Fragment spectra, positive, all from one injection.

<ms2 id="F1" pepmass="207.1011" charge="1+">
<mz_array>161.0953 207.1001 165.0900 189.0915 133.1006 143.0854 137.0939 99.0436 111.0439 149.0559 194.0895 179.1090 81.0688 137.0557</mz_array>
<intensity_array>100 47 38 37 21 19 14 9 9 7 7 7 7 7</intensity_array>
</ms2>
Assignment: The ion is C12H15O3+. Observed at 2.7 min.
Fragment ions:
81.0688 = C6H9+ loss of C6H6O3
99.0436 = C5H7O2+ loss of C7H8O
111.0439 = C6H7O2+ loss of C6H8O
133.1006 = C10H13+ loss of C2H2O3
143.0854 = C11H11+ loss of CH2O2 + H2O
161.0953 = C11H13O+ loss of CH2O2
165.0900 = C10H13O2+ loss of C2H2O
207.1001 = C12H15O3+ (precursor)

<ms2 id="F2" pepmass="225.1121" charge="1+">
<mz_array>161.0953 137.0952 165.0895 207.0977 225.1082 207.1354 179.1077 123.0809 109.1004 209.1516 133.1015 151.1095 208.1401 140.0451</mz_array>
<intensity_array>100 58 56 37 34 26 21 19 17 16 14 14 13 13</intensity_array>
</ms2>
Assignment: The ion is C12H17O4+. Observed at 2.7 min.
Candidates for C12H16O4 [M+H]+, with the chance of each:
CC1=CC2=C(C)C(=O)C(C)(O)C(O)C2CO1: 10%
none of these: 90%
Fragment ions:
109.1004 = C8H13+ loss of C4H4O4
137.0952 = C9H13O+ loss of C3H4O3
140.0451 = C7H8O3+•
161.0953 = C11H13O+ loss of CH2O2 + H2O
165.0895 = C10H13O2+ loss of C2H4O2
225.1082 = C12H17O4+ (precursor)

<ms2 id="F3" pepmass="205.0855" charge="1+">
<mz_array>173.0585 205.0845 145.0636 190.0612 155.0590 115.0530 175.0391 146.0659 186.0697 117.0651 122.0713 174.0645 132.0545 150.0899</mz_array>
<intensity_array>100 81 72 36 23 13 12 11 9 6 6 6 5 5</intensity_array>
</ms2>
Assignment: The ion is C12H13O3+. Observed at 2.9 min.
Fragment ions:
115.0530 = C9H7+ loss of C3H6O3
145.0636 = C10H9O+ loss of C2H4O2
173.0585 = C11H9O2+ loss of CH4O
190.0612 = C11H10O3+•
205.0845 = C12H13O3+ (precursor)

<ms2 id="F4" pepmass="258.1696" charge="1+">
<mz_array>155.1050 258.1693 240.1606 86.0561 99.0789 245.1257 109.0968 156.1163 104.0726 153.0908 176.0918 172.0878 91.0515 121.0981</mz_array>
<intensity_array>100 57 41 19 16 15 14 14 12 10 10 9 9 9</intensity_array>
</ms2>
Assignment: The ion is C13H24NO4+. Observed at 3.3 min.
Fragment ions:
99.0789 = C6H11O+ loss of C7H13NO3
153.0908 = C9H13O2+ loss of C4H11NO2
155.1050 = C9H15O2+ loss of C4H9NO2
258.1693 = C13H24NO4+ (precursor)

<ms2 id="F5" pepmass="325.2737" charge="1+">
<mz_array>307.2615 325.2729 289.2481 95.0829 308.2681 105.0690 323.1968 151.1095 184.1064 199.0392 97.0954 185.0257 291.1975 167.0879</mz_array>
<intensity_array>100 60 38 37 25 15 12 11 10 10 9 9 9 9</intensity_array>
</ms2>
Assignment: The ion is C20H37O3+. Observed at 5.7 min.
Fragment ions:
105.0690 = C8H9+
307.2615 = C20H35O2+ loss of H2O
325.2729 = C20H37O3+ (precursor)

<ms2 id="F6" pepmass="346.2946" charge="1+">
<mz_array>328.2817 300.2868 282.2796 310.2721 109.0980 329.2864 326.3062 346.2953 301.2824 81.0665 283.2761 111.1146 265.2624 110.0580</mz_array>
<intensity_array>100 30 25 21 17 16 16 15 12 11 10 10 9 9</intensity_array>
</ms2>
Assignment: The ion is C19H40NO4+. Observed at 5.8 min.
Fragment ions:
300.2868 = C18H38NO2+ loss of CH2O2
310.2721 = C19H36NO2+ loss of 2 H2O
328.2817 = C19H38NO3+ loss of H2O
346.2953 = C19H40NO4+ (precursor)

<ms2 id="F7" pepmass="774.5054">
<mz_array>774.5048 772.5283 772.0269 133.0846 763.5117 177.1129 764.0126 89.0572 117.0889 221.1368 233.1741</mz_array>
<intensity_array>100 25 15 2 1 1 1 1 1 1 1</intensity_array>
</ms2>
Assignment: No annotation. Observed at 7.9 min.

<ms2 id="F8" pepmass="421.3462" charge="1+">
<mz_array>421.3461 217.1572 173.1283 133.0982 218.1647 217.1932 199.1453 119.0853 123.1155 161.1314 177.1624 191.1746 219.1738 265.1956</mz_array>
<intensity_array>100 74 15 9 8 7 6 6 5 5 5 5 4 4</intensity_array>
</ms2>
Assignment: The ion is C30H45O+. Observed at 8.5 min.
Fragment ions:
119.0853 = C9H11+
123.1155 = C9H15+
161.1314 = C12H17+
177.1624 = C13H21+
217.1572 = C15H21O+
217.1932 = C16H25+
218.1647 = C15H22O+•
219.1738 = C15H23O+
421.3461 = C30H45O+ (precursor)
